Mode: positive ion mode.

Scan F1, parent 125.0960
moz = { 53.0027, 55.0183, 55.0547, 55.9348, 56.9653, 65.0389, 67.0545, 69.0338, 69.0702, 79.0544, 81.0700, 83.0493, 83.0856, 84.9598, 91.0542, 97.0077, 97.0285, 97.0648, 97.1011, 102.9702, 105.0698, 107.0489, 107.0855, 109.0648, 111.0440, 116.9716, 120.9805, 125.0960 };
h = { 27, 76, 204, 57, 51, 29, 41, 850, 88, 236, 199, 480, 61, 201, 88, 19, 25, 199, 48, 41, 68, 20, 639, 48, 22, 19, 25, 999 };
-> Ion formula C8H13O+; adduct and structure open. Estimated probability 1.00. Elutes at 2.8 min.
Peaks:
  125.0960 C8H13O+ precursor
  109.0648 C7H9O+
  107.0855 C8H11+
  97.1011 C7H13+
  97.0648 C6H9O+
  91.0542 C7H7+
  83.0856 C6H11+
  83.0493 C5H7O+
  81.0700 C6H9+
  79.0544 C6H7+
  69.0702 C5H9+
  69.0338 C4H5O+
  67.0545 C5H7+
  55.0547 C4H7+
  55.0183 C3H3O+

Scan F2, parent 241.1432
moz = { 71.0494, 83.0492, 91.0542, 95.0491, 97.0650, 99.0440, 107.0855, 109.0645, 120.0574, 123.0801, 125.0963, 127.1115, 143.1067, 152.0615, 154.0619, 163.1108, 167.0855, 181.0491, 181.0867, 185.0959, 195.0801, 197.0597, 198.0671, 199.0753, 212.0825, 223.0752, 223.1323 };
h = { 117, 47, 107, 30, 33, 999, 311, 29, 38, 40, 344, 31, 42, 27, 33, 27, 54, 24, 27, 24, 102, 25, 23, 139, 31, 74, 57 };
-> Ion formula C13H21O4+; adduct and structure open. Estimated probability 0.99. Elutes at 2.8 min.
Candidates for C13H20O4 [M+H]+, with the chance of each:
  6,6-dimethylundecane-2,5,7,10-tetrone, CC(=O)CCC(=O)C(C)(C)C(=O)CCC(C)=O (in silico), p=0.07
  tridecane-2,5,8,12-tetrone, CC(=O)CCCC(=O)CCC(=O)CCC(C)=O, p=0.04
  tridecane-2,5,9,12-tetrone, CC(=O)CCC(=O)CCCC(=O)CCC(C)=O, p=0.04
  other, p=0.85
Peaks:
  223.1323 C13H19O3+
  143.1067 C8H15O2+
  125.0963 C8H13O+
  107.0855 C8H11+
  99.0440 C5H7O2+
  91.0542 C7H7+
  83.0492 C5H7O+
  71.0494 C4H7O+

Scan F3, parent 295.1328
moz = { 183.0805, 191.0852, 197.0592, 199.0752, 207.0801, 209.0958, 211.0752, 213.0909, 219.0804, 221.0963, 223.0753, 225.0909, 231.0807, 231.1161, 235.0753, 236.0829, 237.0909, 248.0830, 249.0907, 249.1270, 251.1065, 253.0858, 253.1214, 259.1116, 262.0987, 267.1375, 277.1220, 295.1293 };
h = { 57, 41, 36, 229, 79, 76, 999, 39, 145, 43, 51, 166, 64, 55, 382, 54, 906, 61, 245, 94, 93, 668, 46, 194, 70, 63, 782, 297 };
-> Ion formula C19H19O3+; adduct and structure open. Estimated probability 1.00. Elutes at 2.9 min.
Peaks:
  295.1293 C19H19O3+ precursor
  277.1220 C19H17O2+
  267.1375 C18H19O2+
  259.1116 C19H15O+
  253.1214 C17H17O2+
  253.0858 C16H13O3+
  251.1065 C17H15O2+
  249.1270 C18H17O+
  249.0907 C17H13O2+
  237.0909 C16H13O2+
  235.0753 C16H11O2+
  231.1161 C18H15+
  231.0807 C17H11O+
  225.0909 C15H13O2+
  223.0753 C15H11O2+
  221.0963 C16H13O+
  219.0804 C16H11O+
  211.0752 C14H11O2+
  209.0958 C15H13O+
  207.0801 C15H11O+
  199.0752 C13H11O2+
  191.0852 C15H11+
  183.0805 C13H11O+

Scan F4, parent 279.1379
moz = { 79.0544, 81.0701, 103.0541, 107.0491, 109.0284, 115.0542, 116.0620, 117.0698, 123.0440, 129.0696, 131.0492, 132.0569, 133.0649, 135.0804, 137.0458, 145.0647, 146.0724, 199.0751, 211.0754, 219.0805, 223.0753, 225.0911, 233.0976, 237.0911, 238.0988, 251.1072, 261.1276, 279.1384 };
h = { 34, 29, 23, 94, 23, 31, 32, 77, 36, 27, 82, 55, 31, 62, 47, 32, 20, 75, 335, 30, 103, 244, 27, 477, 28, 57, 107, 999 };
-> Ion formula C19H19O2+; adduct and structure open. Estimated probability 0.99. Elutes at 2.9 min.
Peaks:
  279.1384 C19H19O2+ precursor
  261.1276 C19H17O+
  251.1072 C17H15O2+
  237.0911 C16H13O2+
  225.0911 C15H13O2+
  223.0753 C15H11O2+
  219.0805 C16H11O+
  211.0754 C14H11O2+
  199.0751 C13H11O2+
  145.0647 C10H9O+
  135.0804 C9H11O+
  133.0649 C9H9O+
  132.0569 C9H8O+•
  131.0492 C9H7O+
  129.0696 C10H9+
  123.0440 C7H7O2+
  117.0698 C9H9+
  115.0542 C9H7+
  109.0284 C6H5O2+
  107.0491 C7H7O+
  103.0541 C8H7+
  81.0701 C6H9+
  79.0544 C6H7+

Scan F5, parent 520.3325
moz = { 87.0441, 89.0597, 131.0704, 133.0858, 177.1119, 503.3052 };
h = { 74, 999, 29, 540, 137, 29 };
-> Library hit: undecaethylene glycol; C22H46O12; [M+NH4]+; OCCOCCOCCOCCOCCOCCOCCOCCOCCOCCOCCO. Regioisomers cannot be ruled out by MS2. Elutes at 2.9 min.
Peaks:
  503.3052 C22H47O12+
  177.1119 C8H17O4+
  133.0858 C6H13O3+
  131.0704 C6H11O3+
  89.0597 C4H9O2+
  87.0441 C4H7O2+

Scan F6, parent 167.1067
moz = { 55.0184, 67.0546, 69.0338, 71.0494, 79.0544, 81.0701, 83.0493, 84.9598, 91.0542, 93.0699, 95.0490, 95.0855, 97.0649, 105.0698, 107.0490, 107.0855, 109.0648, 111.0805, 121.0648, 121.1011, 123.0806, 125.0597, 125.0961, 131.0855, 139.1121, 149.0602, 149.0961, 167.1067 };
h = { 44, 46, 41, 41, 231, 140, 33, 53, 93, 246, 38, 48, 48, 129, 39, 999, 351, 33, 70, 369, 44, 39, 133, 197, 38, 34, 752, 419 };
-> Ion formula C10H15O2+; adduct and structure open. Estimated probability 1.00. Elutes at 2.9 min.
Peaks:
  167.1067 C10H15O2+ precursor
  149.0961 C10H13O+
  131.0855 C10H11+
  125.0961 C8H13O+
  123.0806 C8H11O+
  121.0648 C8H9O+
  109.0648 C7H9O+
  107.0855 C8H11+
  105.0698 C8H9+
  97.0649 C6H9O+
  95.0855 C7H11+
  93.0699 C7H9+
  91.0542 C7H7+
  81.0701 C6H9+
  79.0544 C6H7+
  71.0494 C4H7O+
  69.0338 C4H5O+
  67.0546 C5H7+
  55.0184 C3H3O+

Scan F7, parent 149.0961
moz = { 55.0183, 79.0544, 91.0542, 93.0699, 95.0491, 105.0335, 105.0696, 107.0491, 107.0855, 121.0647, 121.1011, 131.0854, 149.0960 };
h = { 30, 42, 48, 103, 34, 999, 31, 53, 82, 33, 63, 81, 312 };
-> Ion formula C10H13O+; adduct and structure open. Estimated probability 1.00. Elutes at 2.9 min.
Peaks:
  149.0960 C10H13O+ precursor
  131.0854 C10H11+
  107.0855 C8H11+
  107.0491 C7H7O+
  105.0335 C7H5O+
  93.0699 C7H9+
  91.0542 C7H7+
  79.0544 C6H7+

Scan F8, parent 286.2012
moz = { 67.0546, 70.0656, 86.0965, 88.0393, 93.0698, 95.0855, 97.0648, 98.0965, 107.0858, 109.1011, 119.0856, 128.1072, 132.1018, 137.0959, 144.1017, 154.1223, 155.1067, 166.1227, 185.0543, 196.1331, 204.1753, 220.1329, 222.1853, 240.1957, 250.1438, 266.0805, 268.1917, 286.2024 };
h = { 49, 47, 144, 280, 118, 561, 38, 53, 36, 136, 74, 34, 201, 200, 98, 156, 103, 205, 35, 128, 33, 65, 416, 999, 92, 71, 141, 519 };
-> Ion formula C15H28NO4+; adduct and structure open. Estimated probability 1.00. Elutes at 2.9 min.
Peaks:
  286.2024 C15H28NO4+ precursor
  240.1957 C14H26NO2+
  222.1853 C14H24NO+
  220.1329 C13H18NO2+
  196.1331 C11H18NO2+
  166.1227 C10H16NO+
  155.1067 C9H15O2+
  154.1223 C9H16NO+
  144.1017 C7H14NO2+
  137.0959 C9H13O+
  132.1018 C6H14NO2+
  119.0856 C9H11+
  109.1011 C8H13+
  98.0965 C6H12N+
  95.0855 C7H11+
  93.0698 C7H9+
  88.0393 C3H6NO2+
  86.0965 C5H12N+
  70.0656 C4H8N+
  67.0546 C5H7+

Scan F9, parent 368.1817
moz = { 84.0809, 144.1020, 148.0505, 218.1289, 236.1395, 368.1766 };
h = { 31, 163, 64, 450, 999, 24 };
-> Likely formula C17H25N3O6 ([M+H]+, ion C17H26N3O6+). Estimated probability 0.97. Elutes at 3.0 min.
Candidates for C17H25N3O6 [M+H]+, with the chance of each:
  CCCCCC(O)c1cnc2ccn(C3OC(CO)C(O)C3O)c(=O)n12 (in silico), p=0.15
  other, p=0.85
Peaks:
  236.1395 C12H18N3O2+
  218.1289 C12H16N3O+
  148.0505 C7H6N3O+
  144.1020 C7H14NO2+

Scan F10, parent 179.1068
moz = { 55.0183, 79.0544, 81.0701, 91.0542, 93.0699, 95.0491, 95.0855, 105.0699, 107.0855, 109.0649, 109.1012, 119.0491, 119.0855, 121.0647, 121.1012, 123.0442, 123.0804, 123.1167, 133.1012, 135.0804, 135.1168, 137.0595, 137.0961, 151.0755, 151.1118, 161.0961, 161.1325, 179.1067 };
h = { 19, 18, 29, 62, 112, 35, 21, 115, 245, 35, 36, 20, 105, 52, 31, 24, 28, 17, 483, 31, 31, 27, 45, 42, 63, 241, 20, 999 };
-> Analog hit: Dihydrojasmonic Acid | CCCCCC1C(=O)CCC1CC(=O)O | [M+H-2H2O]+ | delta +1.9793 | +O -CH2. Ion formula C11H15O2+. The scaffold is a hypothesis. Elutes at 3.0 min.
Peaks:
  179.1067 C11H15O2+ precursor
  161.0961 C11H13O+
  151.1118 C10H15O+
  151.0755 C9H11O2+
  137.0961 C9H13O+
  137.0595 C8H9O2+
  135.1168 C10H15+
  135.0804 C9H11O+
  133.1012 C10H13+
  123.0804 C8H11O+
  123.0442 C7H7O2+
  121.0647 C8H9O+
  119.0855 C9H11+
  119.0491 C8H7O+
  109.1012 C8H13+
  109.0649 C7H9O+
  107.0855 C8H11+
  105.0699 C8H9+
  95.0855 C7H11+
  95.0491 C6H7O+
  93.0699 C7H9+
  91.0542 C7H7+
  81.0701 C6H9+
  79.0544 C6H7+
  55.0183 C3H3O+

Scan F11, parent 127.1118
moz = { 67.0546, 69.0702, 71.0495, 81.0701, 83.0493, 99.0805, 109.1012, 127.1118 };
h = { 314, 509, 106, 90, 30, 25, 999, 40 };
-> Ion formula C8H15O+; adduct and structure open. Estimated probability 1.00. Elutes at 3.0 min.
Candidates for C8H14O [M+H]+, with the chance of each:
  sulcatone, CC(=O)CCC=C(C)C, p=0.17
  5-Octen-2-one, CCC=CCCC(C)=O, p=0.05
  5-Methyl-5-hepten-2-one, CC=C(C)CCC(C)=O, p=0.05
  other, p=0.73
Peaks:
  127.1118 C8H15O+ precursor
  109.1012 C8H13+
  81.0701 C6H9+
  71.0495 C4H7O+
  69.0702 C5H9+
  67.0546 C5H7+

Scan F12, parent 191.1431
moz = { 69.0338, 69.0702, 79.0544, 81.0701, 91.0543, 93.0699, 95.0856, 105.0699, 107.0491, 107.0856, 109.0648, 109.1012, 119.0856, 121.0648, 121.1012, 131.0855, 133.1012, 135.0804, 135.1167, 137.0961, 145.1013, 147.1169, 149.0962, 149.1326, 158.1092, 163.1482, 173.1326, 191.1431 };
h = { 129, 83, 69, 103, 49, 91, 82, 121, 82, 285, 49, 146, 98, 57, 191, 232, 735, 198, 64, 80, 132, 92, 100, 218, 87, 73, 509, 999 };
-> Ion formula C13H19O+; adduct and structure open. Estimated probability 1.00. Elutes at 3.0 min.
Peaks:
  191.1431 C13H19O+ precursor
  173.1326 C13H17+
  163.1482 C12H19+
  158.1092 C12H14+•
  149.1326 C11H17+
  149.0962 C10H13O+
  147.1169 C11H15+
  145.1013 C11H13+
  137.0961 C9H13O+
  135.1167 C10H15+
  135.0804 C9H11O+
  133.1012 C10H13+
  131.0855 C10H11+
  121.0648 C8H9O+
  119.0856 C9H11+
  109.1012 C8H13+
  109.0648 C7H9O+
  107.0856 C8H11+
  107.0491 C7H7O+
  105.0699 C8H9+
  95.0856 C7H11+
  93.0699 C7H9+
  91.0543 C7H7+
  81.0701 C6H9+
  79.0544 C6H7+
  69.0702 C5H9+
  69.0338 C4H5O+

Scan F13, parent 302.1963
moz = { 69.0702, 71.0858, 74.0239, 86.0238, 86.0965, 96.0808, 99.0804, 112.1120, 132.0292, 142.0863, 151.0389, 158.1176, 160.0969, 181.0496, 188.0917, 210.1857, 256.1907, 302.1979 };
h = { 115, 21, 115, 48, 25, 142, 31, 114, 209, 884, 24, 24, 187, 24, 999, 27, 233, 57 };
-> Likely formula C15H27NO5 ([M+H]+, ion C15H28NO5+). Estimated probability 0.95. Elutes at 3.0 min.
Peaks:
  302.1979 C15H28NO5+ precursor
  256.1907 C14H26NO3+
  188.0917 C8H14NO4+
  160.0969 C7H14NO3+
  142.0863 C7H12NO2+
  132.0292 C4H6NO4+
  112.1120 C7H14N+
  96.0808 C6H10N+
  86.0238 C3H4NO2+
  74.0239 C2H4NO2+
  69.0702 C5H9+

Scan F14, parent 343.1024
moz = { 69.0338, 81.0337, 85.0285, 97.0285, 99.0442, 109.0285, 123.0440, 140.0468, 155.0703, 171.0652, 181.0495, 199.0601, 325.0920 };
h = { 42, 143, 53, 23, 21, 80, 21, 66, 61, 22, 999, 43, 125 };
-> Level 3: related to the [M+H-H2O]+ ion of Glucopyranose, 1-O-[(2E)-3-(2-hydroxyphenyl)-1-oxo-2-propen-1-yl]-, O=C(C=Cc1ccccc1O)OC1OC(CO)C(O)C(O)C1O, with +H2O2 (+34.0055 Da). Ion formula C15H19O9+. The scaffold is a hypothesis. Elutes at 3.0 min.
Peaks:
  325.0920 C15H17O8+
  199.0601 C9H11O5+
  181.0495 C9H9O4+
  109.0285 C6H5O2+
  85.0285 C4H5O2+
  81.0337 C5H5O+
  69.0338 C4H5O+

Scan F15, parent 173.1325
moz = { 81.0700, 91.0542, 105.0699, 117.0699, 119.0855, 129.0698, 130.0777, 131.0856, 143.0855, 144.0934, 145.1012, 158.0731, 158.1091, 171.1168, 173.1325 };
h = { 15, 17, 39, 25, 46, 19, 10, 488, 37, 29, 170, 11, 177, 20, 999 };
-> Ion formula C13H17+; adduct and structure open. Estimated probability 1.00. Elutes at 3.0 min.
Peaks:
  173.1325 C13H17+ precursor
  158.1091 C12H14+•
  145.1012 C11H13+
  143.0855 C11H11+
  131.0856 C10H11+
  119.0855 C9H11+
  117.0699 C9H9+
  105.0699 C8H9+

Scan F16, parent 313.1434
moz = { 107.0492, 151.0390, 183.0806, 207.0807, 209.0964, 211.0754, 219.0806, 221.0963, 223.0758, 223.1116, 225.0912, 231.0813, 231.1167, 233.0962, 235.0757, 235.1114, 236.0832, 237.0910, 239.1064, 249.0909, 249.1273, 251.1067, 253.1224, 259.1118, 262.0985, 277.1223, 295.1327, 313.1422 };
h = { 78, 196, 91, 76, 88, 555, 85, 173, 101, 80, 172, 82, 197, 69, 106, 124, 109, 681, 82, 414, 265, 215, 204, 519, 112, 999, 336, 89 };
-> Ion formula C19H21O4+; adduct and structure open. Estimated probability 1.00. Elutes at 3.1 min.
Peaks:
  313.1422 C19H21O4+ precursor
  295.1327 C19H19O3+
  277.1223 C19H17O2+
  262.0985 C18H14O2+•
  259.1118 C19H15O+
  253.1224 C17H17O2+
  251.1067 C17H15O2+
  249.1273 C18H17O+
  249.0909 C17H13O2+
  239.1064 C16H15O2+
  237.0910 C16H13O2+
  236.0832 C16H12O2+•
  235.1114 C17H15O+
  235.0757 C16H11O2+
  233.0962 C17H13O+
  231.1167 C18H15+
  231.0813 C17H11O+
  225.0912 C15H13O2+
  223.1116 C16H15O+
  223.0758 C15H11O2+
  221.0963 C16H13O+
  219.0806 C16H11O+
  211.0754 C14H11O2+
  209.0964 C15H13O+
  207.0807 C15H11O+
  183.0806 C13H11O+
  151.0390 C8H7O3+
  107.0492 C7H7O+

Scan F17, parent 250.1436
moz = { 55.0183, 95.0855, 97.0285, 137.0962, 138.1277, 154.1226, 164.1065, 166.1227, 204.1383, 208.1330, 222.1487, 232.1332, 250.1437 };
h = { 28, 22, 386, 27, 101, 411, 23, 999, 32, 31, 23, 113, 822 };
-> Ion formula C14H20NO3+; adduct and structure open. Estimated probability 0.99. Elutes at 3.1 min.
Peaks:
  250.1437 C14H20NO3+ precursor
  232.1332 C14H18NO2+
  166.1227 C10H16NO+
  154.1226 C9H16NO+
  138.1277 C9H16N+
  97.0285 C5H5O2+

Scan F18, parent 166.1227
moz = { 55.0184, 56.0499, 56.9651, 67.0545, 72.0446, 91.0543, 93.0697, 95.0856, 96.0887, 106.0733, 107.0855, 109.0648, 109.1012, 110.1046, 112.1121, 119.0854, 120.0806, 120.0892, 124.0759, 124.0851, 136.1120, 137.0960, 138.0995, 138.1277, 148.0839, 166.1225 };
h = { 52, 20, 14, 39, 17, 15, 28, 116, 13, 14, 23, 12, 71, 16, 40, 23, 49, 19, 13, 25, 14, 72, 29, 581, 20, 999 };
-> Ion formula C10H16NO+; adduct and structure open. Estimated probability 0.99. Elutes at 3.1 min.
Candidates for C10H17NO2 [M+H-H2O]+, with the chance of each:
  2-azaspiro[4.5]decane-4-carboxylic acid, O=C(O)C1CNCC12CCCCC2, p=0.45
  9-methyl-2-azaspiro[4.4]nonane-4-carboxylic acid, CC1CCCC12CNCC2C(=O)O, p=0.03
  other, p=0.52
Peaks:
  166.1225 C10H16NO+ precursor
  138.1277 C9H16N+
  137.0960 C9H13O+
  120.0806 C8H10N+
  112.1121 C7H14N+
  109.1012 C8H13+
  95.0856 C7H11+
  93.0697 C7H9+
  67.0545 C5H7+
  55.0184 C3H3O+

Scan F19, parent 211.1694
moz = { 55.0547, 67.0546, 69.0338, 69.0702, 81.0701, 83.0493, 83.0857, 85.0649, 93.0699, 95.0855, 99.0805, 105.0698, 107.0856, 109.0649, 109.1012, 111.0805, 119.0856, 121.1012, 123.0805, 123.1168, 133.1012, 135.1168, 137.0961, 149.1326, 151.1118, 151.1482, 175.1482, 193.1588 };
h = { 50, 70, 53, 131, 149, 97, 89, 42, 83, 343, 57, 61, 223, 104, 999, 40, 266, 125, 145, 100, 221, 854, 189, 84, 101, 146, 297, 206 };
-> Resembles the [M+H-H2O]+ spectrum of 12-Hydroxy lauric acid (O=C(O)CCCCCCCCCCCO, m/z 199.1693); the precursor differs by +C. That gives C13H23O2+. The formula is firmer than the structure. Elutes at 3.1 min.
Peaks:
  193.1588 C13H21O+
  175.1482 C13H19+
  151.1482 C11H19+
  151.1118 C10H15O+
  149.1326 C11H17+
  137.0961 C9H13O+
  135.1168 C10H15+
  133.1012 C10H13+
  123.1168 C9H15+
  123.0805 C8H11O+
  111.0805 C7H11O+
  109.1012 C8H13+
  109.0649 C7H9O+
  107.0856 C8H11+
  105.0698 C8H9+
  99.0805 C6H11O+
  95.0855 C7H11+
  93.0699 C7H9+
  85.0649 C5H9O+
  83.0857 C6H11+
  83.0493 C5H7O+
  81.0701 C6H9+
  69.0702 C5H9+
  69.0338 C4H5O+
  67.0546 C5H7+
  55.0547 C4H7+

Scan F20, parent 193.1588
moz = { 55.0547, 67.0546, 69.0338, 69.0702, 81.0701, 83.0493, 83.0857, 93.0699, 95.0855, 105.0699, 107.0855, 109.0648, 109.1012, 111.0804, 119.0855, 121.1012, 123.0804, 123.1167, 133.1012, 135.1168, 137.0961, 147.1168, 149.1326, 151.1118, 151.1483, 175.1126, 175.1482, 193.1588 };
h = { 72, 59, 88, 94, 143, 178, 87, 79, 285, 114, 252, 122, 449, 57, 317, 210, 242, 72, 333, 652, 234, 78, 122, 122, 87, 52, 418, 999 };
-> Ion formula C13H21O+; adduct and structure open. Estimated probability 1.00. Elutes at 3.1 min.
Peaks:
  193.1588 C13H21O+ precursor
  175.1482 C13H19+
  151.1483 C11H19+
  151.1118 C10H15O+
  149.1326 C11H17+
  147.1168 C11H15+
  137.0961 C9H13O+
  135.1168 C10H15+
  133.1012 C10H13+
  123.1167 C9H15+
  123.0804 C8H11O+
  119.0855 C9H11+
  111.0804 C7H11O+
  109.1012 C8H13+
  109.0648 C7H9O+
  107.0855 C8H11+
  105.0699 C8H9+
  95.0855 C7H11+
  93.0699 C7H9+
  83.0857 C6H11+
  83.0493 C5H7O+
  81.0701 C6H9+
  69.0702 C5H9+
  69.0338 C4H5O+
  67.0546 C5H7+
  55.0547 C4H7+

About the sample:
Source given for the study: environmental samples
Instrument: Q Exactive
Study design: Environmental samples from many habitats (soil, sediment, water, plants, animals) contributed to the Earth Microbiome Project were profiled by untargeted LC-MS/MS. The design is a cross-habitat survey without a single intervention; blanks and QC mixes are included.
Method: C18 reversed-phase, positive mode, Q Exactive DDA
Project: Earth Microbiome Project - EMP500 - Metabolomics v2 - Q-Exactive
